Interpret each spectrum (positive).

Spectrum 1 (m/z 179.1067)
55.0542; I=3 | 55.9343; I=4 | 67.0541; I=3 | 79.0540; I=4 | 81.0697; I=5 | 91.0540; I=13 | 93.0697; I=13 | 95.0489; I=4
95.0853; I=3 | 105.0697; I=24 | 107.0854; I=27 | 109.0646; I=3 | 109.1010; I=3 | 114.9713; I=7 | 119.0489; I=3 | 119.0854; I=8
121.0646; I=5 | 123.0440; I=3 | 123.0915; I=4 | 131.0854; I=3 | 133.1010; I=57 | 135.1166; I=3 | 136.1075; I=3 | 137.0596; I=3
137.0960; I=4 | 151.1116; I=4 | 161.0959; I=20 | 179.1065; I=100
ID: Composition C11H15O2+; not identified further. (p = 1.00). RT = 267 s.
Annotated peaks: m/z 55.0542 C4H7+ (loss of C7H8O2); m/z 67.0541 C5H7+ (loss of C6H8O2); m/z 79.0540 C6H7+ (loss of C5H8O2); m/z 81.0697 C6H9+ (loss of C5H6O2); m/z 91.0540 C7H7+ (loss of C4H8O2); m/z 93.0697 C7H9+ (loss of C4H6O2); m/z 95.0489 C6H7O+ (loss of C5H8O); m/z 95.0853 C7H11+ (loss of C4H4O2); m/z 105.0697 C8H9+ (loss of C3H6O2); m/z 107.0854 C8H11+ (loss of C3H4O2); m/z 109.0646 C7H9O+ (loss of C4H6O); m/z 109.1010 C8H13+ (loss of C3H2O2); m/z 119.0489 C8H7O+ (loss of C3H8O); m/z 119.0854 C9H11+ (loss of C2H4O2); m/z 121.0646 C8H9O+ (loss of C3H6O); m/z 123.0440 C7H7O2+ (loss of C4H8); m/z 131.0854 C10H11+ (loss of CH4O2); m/z 133.1010 C10H13+ (loss of CH2O2); m/z 135.1166 C10H15+ (loss of CO2); m/z 137.0596 C8H9O2+ (loss of C3H6); m/z 137.0960 C9H13O+ (loss of C2H2O); m/z 151.1116 C10H15O+ (loss of CO); m/z 161.0959 C11H13O+ (loss of H2O); m/z 179.1065 precursor

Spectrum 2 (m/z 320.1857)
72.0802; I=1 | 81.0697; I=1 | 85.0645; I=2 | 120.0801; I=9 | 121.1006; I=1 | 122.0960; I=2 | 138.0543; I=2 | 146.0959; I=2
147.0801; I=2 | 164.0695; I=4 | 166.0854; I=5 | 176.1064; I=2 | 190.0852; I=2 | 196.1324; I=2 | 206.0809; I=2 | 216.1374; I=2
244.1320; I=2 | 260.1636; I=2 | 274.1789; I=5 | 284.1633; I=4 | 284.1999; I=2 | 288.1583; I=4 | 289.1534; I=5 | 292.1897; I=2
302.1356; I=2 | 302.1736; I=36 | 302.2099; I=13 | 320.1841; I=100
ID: Composition C18H26NO4+; not identified further. (p = 0.99). RT = 252 s.
Annotated peaks: m/z 72.0802 C4H10N+; m/z 81.0697 C6H9+; m/z 85.0645 C5H9O+; m/z 120.0801 C8H10N+; m/z 121.1006 C9H13+ (loss of C9H13NO4); m/z 122.0960 C8H12N+ (loss of C10H14O4); m/z 138.0543 C7H8NO2+ (loss of C11H18O2); m/z 146.0959 C10H12N+ (loss of C8H14O4); m/z 147.0801 C10H11O+ (loss of C8H15NO3); m/z 164.0695 C9H10NO2+ (loss of C9H16O2); m/z 166.0854 C9H12NO2+ (loss of C9H14O2); m/z 176.1064 C11H14NO+ (loss of C7H12O3); m/z 190.0852 C11H12NO2+ (loss of C7H14O2); m/z 196.1324 C11H18NO2+ (loss of C7H8O2); m/z 206.0809 C11H12NO3+ (loss of C7H14O); m/z 216.1374 C14H18NO+ (loss of C4H8O3); m/z 244.1320 C15H18NO2+ (loss of C3H8O2); m/z 260.1636 C16H22NO2+ (loss of C2H4O2); m/z 274.1789 C17H24NO2+ (loss of CH2O2); m/z 284.1633 C18H22NO2+ (loss of 2 H2O); m/z 288.1583 C17H22NO3+ (loss of CH4O); m/z 292.1897 C17H26NO3+ (loss of CO); m/z 302.1736 C18H24NO3+ (loss of H2O); m/z 320.1841 precursor

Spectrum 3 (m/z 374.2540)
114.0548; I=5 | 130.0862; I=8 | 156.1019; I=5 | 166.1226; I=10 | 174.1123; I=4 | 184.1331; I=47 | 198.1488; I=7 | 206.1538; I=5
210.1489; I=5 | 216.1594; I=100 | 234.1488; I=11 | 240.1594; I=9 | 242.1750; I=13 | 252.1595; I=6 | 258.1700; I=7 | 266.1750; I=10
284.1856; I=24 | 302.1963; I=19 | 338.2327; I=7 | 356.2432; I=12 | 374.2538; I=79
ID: Ion C19H36NO6+, likely [M+H]+ of C19H35NO6; structure open. (p = 0.88). RT = 255 s.
Annotated peaks: m/z 114.0548 C5H8NO2+; m/z 130.0862 C6H12NO2+; m/z 156.1019 C8H14NO2+; m/z 166.1226 C10H16NO+; m/z 174.1123 C8H16NO3+; m/z 184.1331 C10H18NO2+ (loss of C9H18O4); m/z 198.1488 C11H20NO2+ (loss of C8H16O4); m/z 210.1489 C12H20NO2+ (loss of C7H16O4); m/z 216.1594 C11H22NO3+ (loss of C8H14O3); m/z 240.1594 C13H22NO3+ (loss of C6H14O3); m/z 242.1750 C13H24NO3+ (loss of C6H12O3); m/z 258.1700 C13H24NO4+ (loss of C6H12O2); m/z 284.1856 C15H26NO4+ (loss of C4H10O2); m/z 302.1963 C15H28NO5+ (loss of C4H8O); m/z 338.2327 C19H32NO4+ (loss of 2 H2O); m/z 356.2432 C19H34NO5+ (loss of H2O); m/z 374.2538 precursor

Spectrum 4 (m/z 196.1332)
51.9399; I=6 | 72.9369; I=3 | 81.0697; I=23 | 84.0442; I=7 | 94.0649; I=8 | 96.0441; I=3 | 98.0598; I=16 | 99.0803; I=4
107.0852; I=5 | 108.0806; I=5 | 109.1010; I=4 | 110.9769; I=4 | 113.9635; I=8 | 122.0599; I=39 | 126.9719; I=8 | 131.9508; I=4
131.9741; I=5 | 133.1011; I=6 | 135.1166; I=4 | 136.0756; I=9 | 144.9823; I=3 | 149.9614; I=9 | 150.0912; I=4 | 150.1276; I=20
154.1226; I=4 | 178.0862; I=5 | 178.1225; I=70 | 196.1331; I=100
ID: Composition C11H18NO2+; not identified further. (p = 0.99). RT = 263 s.
Annotated peaks: m/z 81.0697 C6H9+ (loss of C5H9NO2); m/z 84.0442 C4H6NO+ (loss of C7H12O); m/z 94.0649 C6H8N+ (loss of C5H10O2); m/z 96.0441 C5H6NO+ (loss of C6H12O); m/z 98.0598 C5H8NO+ (loss of C6H10O); m/z 99.0803 C6H11O+ (loss of C5H7NO); m/z 107.0852 C8H11+ (loss of C3H7NO2); m/z 108.0806 C7H10N+ (loss of C4H8O2); m/z 109.1010 C8H13+ (loss of C3H5NO2); m/z 122.0599 C7H8NO+ (loss of C4H10O); m/z 133.1011 C10H13+ (loss of CH5NO2); m/z 135.1166 C10H15+ (loss of CH3NO2); m/z 136.0756 C8H10NO+ (loss of C3H8O); m/z 150.0912 C9H12NO+ (loss of C2H6O); m/z 150.1276 C10H16N+ (loss of CH2O2); m/z 154.1226 C9H16NO+ (loss of C2H2O); m/z 178.1225 C11H16NO+ (loss of H2O); m/z 196.1331 precursor

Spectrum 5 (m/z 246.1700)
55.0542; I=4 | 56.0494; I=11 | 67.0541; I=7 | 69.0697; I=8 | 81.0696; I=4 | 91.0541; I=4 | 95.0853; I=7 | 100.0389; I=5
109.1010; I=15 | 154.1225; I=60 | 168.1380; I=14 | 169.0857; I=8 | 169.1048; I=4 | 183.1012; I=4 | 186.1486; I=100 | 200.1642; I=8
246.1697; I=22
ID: Composition C12H24NO4+; not identified further. (p = 1.00). RT = 257 s.
Annotated peaks: m/z 55.0542 C4H7+ (loss of C8H17NO4); m/z 56.0494 C3H6N+ (loss of C9H18O4); m/z 67.0541 C5H7+ (loss of C7H17NO4); m/z 69.0697 C5H9+ (loss of C7H15NO4); m/z 81.0696 C6H9+ (loss of C6H15NO4); m/z 91.0541 C7H7+ (loss of C5H17NO4); m/z 95.0853 C7H11+ (loss of C5H13NO4); m/z 100.0389 C4H6NO2+ (loss of C8H18O2); m/z 109.1010 C8H13+ (loss of C4H11NO4); m/z 154.1225 C9H16NO+ (loss of C3H8O3); m/z 168.1380 C10H18NO+ (loss of C2H6O3); m/z 169.0857 C9H13O3+ (loss of C3H11NO); m/z 183.1012 C10H15O3+ (loss of C2H9NO); m/z 186.1486 C10H20NO2+ (loss of C2H4O2); m/z 200.1642 C11H22NO2+ (loss of CH2O2); m/z 246.1697 precursor

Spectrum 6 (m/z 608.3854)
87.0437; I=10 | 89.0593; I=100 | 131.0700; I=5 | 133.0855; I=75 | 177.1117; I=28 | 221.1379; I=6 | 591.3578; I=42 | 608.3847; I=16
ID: Tentative: HO-PEG13-OH (C26H54O14, [M+NH4]+), OCCOCCOCCOCCOCCOCCOCCOCCOCCOCCOCCOCCOCCO, or a close isomer. RT = 249 s.
Annotated peaks: m/z 87.0437 C4H7O2+; m/z 89.0593 C4H9O2+; m/z 133.0855 C6H13O3+; m/z 177.1117 C8H17O4+; m/z 221.1379 C10H21O5+; m/z 608.3847 precursor

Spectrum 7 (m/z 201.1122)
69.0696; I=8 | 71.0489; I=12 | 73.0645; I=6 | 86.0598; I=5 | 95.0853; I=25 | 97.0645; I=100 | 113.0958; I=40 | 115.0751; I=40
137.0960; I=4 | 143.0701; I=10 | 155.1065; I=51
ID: Ion C10H17O4+, likely [M+H]+ of C10H16O4; structure open. (p = 0.85). RT = 257 s.
Annotated peaks: m/z 69.0696 C5H9+ (loss of C5H8O4); m/z 71.0489 C4H7O+ (loss of C6H10O3); m/z 73.0645 C4H9O+ (loss of C6H8O3); m/z 95.0853 C7H11+ (loss of C3H6O4); m/z 97.0645 C6H9O+ (loss of C4H8O3); m/z 113.0958 C7H13O+ (loss of C3H4O3); m/z 115.0751 C6H11O2+ (loss of C4H6O2); m/z 137.0960 C9H13O+ (loss of CH2O2 + H2O); m/z 143.0701 C7H11O3+ (loss of C3H6O); m/z 155.1065 C9H15O2+ (loss of CH2O2)

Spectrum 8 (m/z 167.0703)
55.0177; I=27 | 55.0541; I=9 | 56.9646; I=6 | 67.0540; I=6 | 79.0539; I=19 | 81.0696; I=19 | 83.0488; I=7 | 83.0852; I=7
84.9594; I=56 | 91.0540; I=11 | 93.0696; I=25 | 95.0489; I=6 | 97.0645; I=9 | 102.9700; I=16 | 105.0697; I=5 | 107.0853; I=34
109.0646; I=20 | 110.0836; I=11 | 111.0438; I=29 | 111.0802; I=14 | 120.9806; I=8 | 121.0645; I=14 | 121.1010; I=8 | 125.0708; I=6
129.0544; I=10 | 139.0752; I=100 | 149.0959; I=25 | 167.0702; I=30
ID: Composition C9H11O3+; not identified further. (p = 1.00). RT = 263 s.
Annotated peaks: m/z 55.0177 C3H3O+ (loss of C6H8O2); m/z 55.0541 C4H7+ (loss of C5H4O3); m/z 67.0540 C5H7+ (loss of C4H4O3); m/z 79.0539 C6H7+ (loss of C3H4O3); m/z 81.0696 C6H9+ (loss of C3H2O3); m/z 83.0488 C5H7O+ (loss of C4H4O2); m/z 83.0852 C6H11+ (loss of C3O3); m/z 91.0540 C7H7+ (loss of C2H4O3); m/z 93.0696 C7H9+ (loss of C2H2O3); m/z 95.0489 C6H7O+ (loss of C3H4O2); m/z 97.0645 C6H9O+ (loss of C3H2O2); m/z 105.0697 C8H9+ (loss of CH2O3); m/z 109.0646 C7H9O+ (loss of C2H2O2); m/z 111.0438 C6H7O2+ (loss of C3H4O); m/z 111.0802 C7H11O+ (loss of C2O2); m/z 121.0645 C8H9O+ (loss of CH2O2); m/z 129.0544 C6H9O3+ (loss of C3H2); m/z 139.0752 C8H11O2+ (loss of CO); m/z 167.0702 precursor

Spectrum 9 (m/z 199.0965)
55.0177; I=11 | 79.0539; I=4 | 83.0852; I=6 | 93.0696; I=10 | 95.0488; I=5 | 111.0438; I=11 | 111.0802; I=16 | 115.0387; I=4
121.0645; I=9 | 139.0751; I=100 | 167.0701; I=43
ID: Ion C10H15O4+, likely [M+H]+ of C10H14O4; structure open. (p = 0.87). RT = 264 s.
Annotated peaks: m/z 55.0177 C3H3O+ (loss of C7H12O3); m/z 79.0539 C6H7+ (loss of C4H8O4); m/z 83.0852 C6H11+ (loss of C4H4O4); m/z 93.0696 C7H9+ (loss of C3H6O4); m/z 95.0488 C6H7O+ (loss of C4H8O3); m/z 111.0438 C6H7O2+ (loss of C4H8O2); m/z 111.0802 C7H11O+ (loss of C3H4O3); m/z 115.0387 C5H7O3+ (loss of C5H8O); m/z 121.0645 C8H9O+ (loss of C2H6O3); m/z 139.0751 C8H11O2+ (loss of C2H4O2); m/z 167.0701 C9H11O3+ (loss of CH4O)

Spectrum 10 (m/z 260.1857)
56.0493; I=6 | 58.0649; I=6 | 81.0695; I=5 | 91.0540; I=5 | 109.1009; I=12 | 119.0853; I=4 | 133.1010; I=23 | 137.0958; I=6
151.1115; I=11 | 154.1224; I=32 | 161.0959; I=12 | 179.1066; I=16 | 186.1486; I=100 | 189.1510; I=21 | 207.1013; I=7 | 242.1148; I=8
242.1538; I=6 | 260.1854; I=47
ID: Composition C13H26NO4+; not identified further. (p = 0.92). RT = 274 s.
Annotated peaks: m/z 56.0493 C3H6N+; m/z 58.0649 C3H8N+; m/z 81.0695 C6H9+ (loss of C7H17NO4); m/z 91.0540 C7H7+ (loss of C6H19NO4); m/z 109.1009 C8H13+ (loss of C5H13NO4); m/z 119.0853 C9H11+ (loss of C4H15NO4); m/z 133.1010 C10H13+ (loss of C3H13NO4); m/z 137.0958 C9H13O+ (loss of C4H13NO3); m/z 151.1115 C10H15O+ (loss of C3H11NO3); m/z 154.1224 C9H16NO+ (loss of C4H10O3); m/z 161.0959 C11H13O+ (loss of C2H13NO3); m/z 179.1066 C11H15O2+ (loss of C2H11NO2); m/z 186.1486 C10H20NO2+ (loss of C3H6O2); m/z 189.1510 C13H19N+•; m/z 260.1854 precursor

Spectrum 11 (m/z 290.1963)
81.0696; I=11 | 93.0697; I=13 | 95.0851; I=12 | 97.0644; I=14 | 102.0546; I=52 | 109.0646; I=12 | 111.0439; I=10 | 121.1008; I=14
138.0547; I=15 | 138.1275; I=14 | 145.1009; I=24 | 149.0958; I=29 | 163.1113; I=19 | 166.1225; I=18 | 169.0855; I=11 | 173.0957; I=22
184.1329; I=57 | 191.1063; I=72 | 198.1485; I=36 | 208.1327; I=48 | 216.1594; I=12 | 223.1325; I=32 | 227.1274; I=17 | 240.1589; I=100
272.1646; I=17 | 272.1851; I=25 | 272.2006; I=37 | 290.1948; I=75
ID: Ion C14H28NO5+, likely [M+H]+ of C14H27NO5; structure open. (p = 0.86). RT = 270 s.
Annotated peaks: m/z 81.0696 C6H9+; m/z 93.0697 C7H9+ (loss of C7H19NO5); m/z 95.0851 C7H11+ (loss of C7H17NO5); m/z 97.0644 C6H9O+ (loss of C8H19NO4); m/z 102.0546 C4H8NO2+ (loss of C10H20O3); m/z 109.0646 C7H9O+ (loss of C7H19NO4); m/z 111.0439 C6H7O2+ (loss of C8H21NO3); m/z 121.1008 C9H13+ (loss of C5H15NO5); m/z 138.0547 C7H8NO2+ (loss of C7H20O3); m/z 138.1275 C9H16N+ (loss of C5H12O5); m/z 145.1009 C11H13+ (loss of C3H15NO5); m/z 149.0958 C10H13O+ (loss of C4H15NO4); m/z 163.1113 C11H15O+ (loss of C3H13NO4); m/z 173.0957 C12H13O+ (loss of C2H15NO4); m/z 184.1329 C10H18NO2+ (loss of C4H10O3); m/z 191.1063 C12H15O2+ (loss of C2H13NO3); m/z 198.1485 C11H20NO2+ (loss of C3H8O3); m/z 208.1327 C12H18NO2+ (loss of C2H10O3); m/z 216.1594 C11H22NO3+ (loss of C3H6O2); m/z 223.1325 C13H19O3+ (loss of CH9NO2); m/z 227.1274 C12H19O4+ (loss of C2H9NO); m/z 240.1589 C13H22NO3+ (loss of CH6O2); m/z 272.1851 C14H26NO4+ (loss of H2O); m/z 290.1948 precursor

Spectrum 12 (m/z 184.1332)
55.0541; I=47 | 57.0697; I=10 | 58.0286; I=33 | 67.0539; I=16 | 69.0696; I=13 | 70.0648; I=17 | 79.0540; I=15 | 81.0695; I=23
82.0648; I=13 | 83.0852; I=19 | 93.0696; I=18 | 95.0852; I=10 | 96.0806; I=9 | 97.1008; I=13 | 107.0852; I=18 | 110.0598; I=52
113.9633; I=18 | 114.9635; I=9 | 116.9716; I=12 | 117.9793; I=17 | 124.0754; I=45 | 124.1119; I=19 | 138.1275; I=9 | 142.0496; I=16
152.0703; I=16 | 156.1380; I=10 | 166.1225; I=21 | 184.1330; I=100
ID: Composition C10H18NO2+; not identified further. (p = 0.99). RT = 251 s.
Annotated peaks: m/z 55.0541 C4H7+ (loss of C6H11NO2); m/z 57.0697 C4H9+ (loss of C6H9NO2); m/z 58.0286 C2H4NO+ (loss of C8H14O); m/z 67.0539 C5H7+ (loss of C5H11NO2); m/z 69.0696 C5H9+ (loss of C5H9NO2); m/z 70.0648 C4H8N+ (loss of C6H10O2); m/z 79.0540 C6H7+ (loss of C4H11NO2); m/z 81.0695 C6H9+ (loss of C4H9NO2); m/z 82.0648 C5H8N+ (loss of C5H10O2); m/z 83.0852 C6H11+ (loss of C4H7NO2); m/z 93.0696 C7H9+ (loss of C3H9NO2); m/z 95.0852 C7H11+ (loss of C3H7NO2); m/z 96.0806 C6H10N+ (loss of C4H8O2); m/z 97.1008 C7H13+ (loss of C3H5NO2); m/z 107.0852 C8H11+ (loss of C2H7NO2); m/z 110.0598 C6H8NO+ (loss of C4H10O); m/z 124.0754 C7H10NO+ (loss of C3H8O); m/z 124.1119 C8H14N+ (loss of C2H4O2); m/z 138.1275 C9H16N+ (loss of CH2O2); m/z 156.1380 C9H18NO+ (loss of CO); m/z 166.1225 C10H16NO+ (loss of H2O); m/z 184.1330 precursor

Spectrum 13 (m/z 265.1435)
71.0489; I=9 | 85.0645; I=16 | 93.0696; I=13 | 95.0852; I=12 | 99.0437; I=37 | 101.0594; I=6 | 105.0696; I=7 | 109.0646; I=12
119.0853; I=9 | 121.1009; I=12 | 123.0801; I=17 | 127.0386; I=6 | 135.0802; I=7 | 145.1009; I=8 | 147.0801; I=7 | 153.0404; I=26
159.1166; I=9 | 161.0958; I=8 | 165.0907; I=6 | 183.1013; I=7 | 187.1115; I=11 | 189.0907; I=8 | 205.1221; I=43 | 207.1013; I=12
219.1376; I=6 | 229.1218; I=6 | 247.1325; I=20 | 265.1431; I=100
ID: Composition C15H21O4+; not identified further. (p = 1.00). RT = 265 s.
Annotated peaks: m/z 71.0489 C4H7O+ (loss of C11H14O3); m/z 85.0645 C5H9O+ (loss of C10H12O3); m/z 93.0696 C7H9+ (loss of C8H12O4); m/z 95.0852 C7H11+ (loss of C8H10O4); m/z 99.0437 C5H7O2+ (loss of C10H14O2); m/z 101.0594 C5H9O2+ (loss of C10H12O2); m/z 105.0696 C8H9+ (loss of C7H12O4); m/z 109.0646 C7H9O+ (loss of C8H12O3); m/z 119.0853 C9H11+ (loss of C6H10O4); m/z 121.1009 C9H13+ (loss of C6H8O4); m/z 123.0801 C8H11O+ (loss of C7H10O3); m/z 127.0386 C6H7O3+ (loss of C9H14O); m/z 135.0802 C9H11O+ (loss of C6H10O3); m/z 145.1009 C11H13+ (loss of C4H8O4); m/z 147.0801 C10H11O+ (loss of C5H10O3); m/z 159.1166 C12H15+ (loss of C3H6O4); m/z 161.0958 C11H13O+ (loss of C4H8O3); m/z 165.0907 C10H13O2+ (loss of C5H8O2); m/z 183.1013 C10H15O3+ (loss of C5H6O); m/z 187.1115 C13H15O+ (loss of C2H6O3); m/z 189.0907 C12H13O2+ (loss of C3H8O2); m/z 205.1221 C13H17O2+ (loss of C2H4O2); m/z 207.1013 C12H15O3+ (loss of C3H6O); m/z 219.1376 C14H19O2+ (loss of CH2O2); m/z 229.1218 C15H17O2+ (loss of 2 H2O); m/z 247.1325 C15H19O3+ (loss of H2O); m/z 265.1431 precursor

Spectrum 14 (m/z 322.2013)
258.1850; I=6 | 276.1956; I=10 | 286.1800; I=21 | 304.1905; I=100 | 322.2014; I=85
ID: Ion C18H28NO4+, likely [M+H]+ of C18H27NO4; structure open. (p = 0.97). RT = 265 s.
Annotated peaks: m/z 258.1850 C17H24NO+ (loss of CH2O2 + H2O); m/z 276.1956 C17H26NO2+ (loss of CH2O2); m/z 286.1800 C18H24NO2+ (loss of 2 H2O); m/z 304.1905 C18H26NO3+ (loss of H2O); m/z 322.2014 precursor

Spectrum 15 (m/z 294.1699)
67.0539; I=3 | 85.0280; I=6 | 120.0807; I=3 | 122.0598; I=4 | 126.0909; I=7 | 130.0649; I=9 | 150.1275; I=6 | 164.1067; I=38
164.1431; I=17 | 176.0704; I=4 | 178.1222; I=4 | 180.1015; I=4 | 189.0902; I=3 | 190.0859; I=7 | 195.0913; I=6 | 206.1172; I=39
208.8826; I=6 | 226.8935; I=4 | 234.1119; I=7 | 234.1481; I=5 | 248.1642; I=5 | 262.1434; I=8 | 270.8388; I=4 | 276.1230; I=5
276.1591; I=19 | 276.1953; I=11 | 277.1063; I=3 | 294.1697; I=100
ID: Composition C16H24NO4+; not identified further. (p = 0.97). RT = 254 s.
Annotated peaks: m/z 67.0539 C5H7+; m/z 85.0280 C4H5O2+; m/z 120.0807 C8H10N+ (loss of C8H14O4); m/z 122.0598 C7H8NO+ (loss of C9H16O3); m/z 126.0909 C7H12NO+ (loss of C9H12O3); m/z 130.0649 C9H8N+ (loss of C7H16O4); m/z 150.1275 C10H16N+ (loss of C6H8O4); m/z 164.1067 C10H14NO+ (loss of C6H10O3); m/z 164.1431 C11H18N+ (loss of C5H6O4); m/z 176.0704 C10H10NO2+ (loss of C6H14O2); m/z 178.1222 C11H16NO+ (loss of C5H8O3); m/z 180.1015 C10H14NO2+ (loss of C6H10O2); m/z 189.0902 C12H13O2+ (loss of C4H11NO2); m/z 190.0859 C11H12NO2+ (loss of C5H12O2); m/z 206.1172 C12H16NO2+ (loss of C4H8O2); m/z 234.1119 C13H16NO3+ (loss of C3H8O); m/z 234.1481 C14H20NO2+ (loss of C2H4O2); m/z 248.1642 C15H22NO2+ (loss of CH2O2); m/z 262.1434 C15H20NO3+ (loss of CH4O); m/z 276.1591 C16H22NO3+ (loss of H2O); m/z 294.1697 precursor

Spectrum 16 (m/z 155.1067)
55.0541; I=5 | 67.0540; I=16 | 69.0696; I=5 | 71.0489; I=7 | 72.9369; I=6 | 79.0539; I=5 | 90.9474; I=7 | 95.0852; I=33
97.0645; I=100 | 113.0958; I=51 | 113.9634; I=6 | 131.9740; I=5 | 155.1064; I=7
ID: Composition C9H15O2+; not identified further. (p = 1.00). RT = 257 s.
Annotated peaks: m/z 55.0541 C4H7+ (loss of C5H8O2); m/z 67.0540 C5H7+ (loss of C4H8O2); m/z 69.0696 C5H9+ (loss of C4H6O2); m/z 71.0489 C4H7O+ (loss of C5H8O); m/z 79.0539 C6H7+ (loss of C3H8O2); m/z 95.0852 C7H11+ (loss of C2H4O2); m/z 97.0645 C6H9O+ (loss of C3H6O); m/z 113.0958 C7H13O+ (loss of C2H2O); m/z 155.1064 precursor

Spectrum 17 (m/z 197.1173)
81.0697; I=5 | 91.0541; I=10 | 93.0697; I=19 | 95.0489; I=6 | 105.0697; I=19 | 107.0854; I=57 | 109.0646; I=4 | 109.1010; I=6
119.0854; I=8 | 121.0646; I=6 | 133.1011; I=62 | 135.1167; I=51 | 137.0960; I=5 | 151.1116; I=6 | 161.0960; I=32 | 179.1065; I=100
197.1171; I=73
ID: Loliolide, C11H16O3, [M+H]+, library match (level 2). SMILES CC1(C)CC(O)CC2(C)OC(=O)C=C12. RT = 266 s.
Annotated peaks: m/z 81.0697 C6H9+ (loss of C5H8O3); m/z 91.0541 C7H7+ (loss of C4H10O3); m/z 93.0697 C7H9+ (loss of C4H8O3); m/z 95.0489 C6H7O+ (loss of C5H10O2); m/z 105.0697 C8H9+ (loss of C3H8O3); m/z 107.0854 C8H11+ (loss of C3H6O3); m/z 109.0646 C7H9O+ (loss of C4H8O2); m/z 109.1010 C8H13+ (loss of C3H4O3); m/z 119.0854 C9H11+ (loss of C2H6O3); m/z 121.0646 C8H9O+ (loss of C3H8O2); m/z 133.1011 C10H13+ (loss of CH2O2 + H2O); m/z 135.1167 C10H15+ (loss of CH2O3); m/z 137.0960 C9H13O+ (loss of C2H4O2); m/z 151.1116 C10H15O+ (loss of CH2O2); m/z 161.0960 C11H13O+ (loss of 2 H2O); m/z 179.1065 C11H15O2+ (loss of H2O); m/z 197.1171 precursor

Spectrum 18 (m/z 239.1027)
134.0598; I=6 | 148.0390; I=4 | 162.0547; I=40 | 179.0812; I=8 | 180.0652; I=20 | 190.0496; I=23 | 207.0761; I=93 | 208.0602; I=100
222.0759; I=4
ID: Composition C11H15N2O4+; not identified further. (p = 1.00). RT = 245 s.
Annotated peaks: m/z 134.0598 C8H8NO+ (loss of C3H7NO3); m/z 148.0390 C8H6NO2+ (loss of C3H9NO2); m/z 162.0547 C9H8NO2+ (loss of C2H7NO2); m/z 179.0812 C9H11N2O2+ (loss of C2H4O2); m/z 180.0652 C9H10NO3+ (loss of C2H5NO); m/z 190.0496 C10H8NO3+ (loss of CH7NO); m/z 207.0761 C10H11N2O3+ (loss of CH4O); m/z 208.0602 C10H10NO4+ (loss of CH5N); m/z 222.0759 C11H12NO4+ (loss of NH3)

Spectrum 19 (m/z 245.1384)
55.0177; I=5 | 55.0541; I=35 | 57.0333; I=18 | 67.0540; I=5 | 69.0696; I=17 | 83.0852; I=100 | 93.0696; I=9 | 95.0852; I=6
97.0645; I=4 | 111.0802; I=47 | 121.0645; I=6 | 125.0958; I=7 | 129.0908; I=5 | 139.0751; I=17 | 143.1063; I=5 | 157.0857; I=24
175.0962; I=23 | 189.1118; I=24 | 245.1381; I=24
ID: Ion C12H21O5+, likely [M+H]+ of C12H20O5; structure open. (p = 0.82). RT = 273 s.
Annotated peaks: m/z 55.0177 C3H3O+ (loss of C9H18O4); m/z 55.0541 C4H7+ (loss of C8H14O5); m/z 57.0333 C3H5O+ (loss of C9H16O4); m/z 67.0540 C5H7+ (loss of C7H14O5); m/z 69.0696 C5H9+ (loss of C7H12O5); m/z 83.0852 C6H11+ (loss of C6H10O5); m/z 93.0696 C7H9+ (loss of C5H12O5); m/z 95.0852 C7H11+ (loss of C5H10O5); m/z 97.0645 C6H9O+ (loss of C6H12O4); m/z 111.0802 C7H11O+ (loss of C5H10O4); m/z 121.0645 C8H9O+ (loss of C4H12O4); m/z 125.0958 C8H13O+ (loss of C4H8O4); m/z 129.0908 C7H13O2+ (loss of C5H8O3); m/z 139.0751 C8H11O2+ (loss of C4H10O3); m/z 143.1063 C8H15O2+ (loss of C4H6O3); m/z 157.0857 C8H13O3+ (loss of C4H8O2); m/z 175.0962 C8H15O4+ (loss of C4H6O); m/z 189.1118 C9H17O4+ (loss of C3H4O); m/z 245.1381 precursor

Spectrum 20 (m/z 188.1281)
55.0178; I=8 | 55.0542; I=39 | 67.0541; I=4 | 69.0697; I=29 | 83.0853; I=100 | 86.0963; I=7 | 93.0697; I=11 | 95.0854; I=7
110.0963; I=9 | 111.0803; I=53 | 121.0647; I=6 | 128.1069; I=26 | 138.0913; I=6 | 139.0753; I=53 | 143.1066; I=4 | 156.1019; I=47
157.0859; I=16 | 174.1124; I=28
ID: Composition C9H18NO3+; not identified further. (p = 1.00). RT = 264 s.
Annotated peaks: m/z 55.0178 C3H3O+ (loss of C6H15NO2); m/z 55.0542 C4H7+ (loss of C5H11NO3); m/z 67.0541 C5H7+ (loss of C4H11NO3); m/z 69.0697 C5H9+ (loss of C4H9NO3); m/z 83.0853 C6H11+ (loss of C3H7NO3); m/z 86.0963 C5H12N+ (loss of C4H6O3); m/z 93.0697 C7H9+ (loss of C2H9NO3); m/z 95.0854 C7H11+ (loss of C2H7NO3); m/z 110.0963 C7H12N+ (loss of C2H6O3); m/z 111.0803 C7H11O+ (loss of C2H7NO2); m/z 121.0647 C8H9O+ (loss of CH9NO2); m/z 128.1069 C7H14NO+ (loss of C2H4O2); m/z 138.0913 C8H12NO+ (loss of CH6O2); m/z 139.0753 C8H11O2+ (loss of CH7NO); m/z 143.1066 C8H15O2+ (loss of CH3NO); m/z 156.1019 C8H14NO2+ (loss of CH4O); m/z 157.0859 C8H13O3+ (loss of CH5N); m/z 174.1124 C8H16NO3+ (loss of CH2)

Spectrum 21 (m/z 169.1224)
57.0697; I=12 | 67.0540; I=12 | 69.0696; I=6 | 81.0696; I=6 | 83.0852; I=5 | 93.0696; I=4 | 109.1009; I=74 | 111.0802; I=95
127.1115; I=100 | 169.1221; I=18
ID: Composition C10H17O2+; not identified further. (p = 1.00). RT = 270 s.
Annotated peaks: m/z 57.0697 C4H9+ (loss of C6H8O2); m/z 67.0540 C5H7+ (loss of C5H10O2); m/z 69.0696 C5H9+ (loss of C5H8O2); m/z 81.0696 C6H9+ (loss of C4H8O2); m/z 83.0852 C6H11+ (loss of C4H6O2); m/z 93.0696 C7H9+ (loss of C3H8O2); m/z 109.1009 C8H13+ (loss of C2H4O2); m/z 111.0802 C7H11O+ (loss of C3H6O); m/z 127.1115 C8H15O+ (loss of C2H2O); m/z 169.1221 precursor

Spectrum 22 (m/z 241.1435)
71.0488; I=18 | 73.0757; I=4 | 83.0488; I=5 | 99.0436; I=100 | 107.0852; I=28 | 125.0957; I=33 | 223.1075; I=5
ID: Ion C13H21O4+, likely [M+H]+ of C13H20O4; structure open. (p = 0.82). RT = 262 s.
Chance of each structure for C13H20O4 [M+H]+: 0.13 6,6-dimethylundecane-2,5,7,10-tetrone, CC(=O)CCC(=O)C(C)(C)C(=O)CCC(C)=O (in silico); 0.08 tridecane-2,5,9,12-tetrone, CC(=O)CCC(=O)CCCC(=O)CCC(C)=O; 0.03 CC12CCC3(OO1)C(C)(C)CCC(=O)C3(C)O2; 0.76 none of these
Annotated peaks: m/z 71.0488 C4H7O+ (loss of C9H14O3); m/z 83.0488 C5H7O+ (loss of C8H14O3); m/z 99.0436 C5H7O2+ (loss of C8H14O2); m/z 107.0852 C8H11+ (loss of C5H10O4); m/z 125.0957 C8H13O+ (loss of C5H8O3)

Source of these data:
Mass spectrometer: Orbitrap Fusion Lumos
Preparation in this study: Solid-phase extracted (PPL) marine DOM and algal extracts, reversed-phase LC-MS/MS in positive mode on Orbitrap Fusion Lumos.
Material: algal extract
Method: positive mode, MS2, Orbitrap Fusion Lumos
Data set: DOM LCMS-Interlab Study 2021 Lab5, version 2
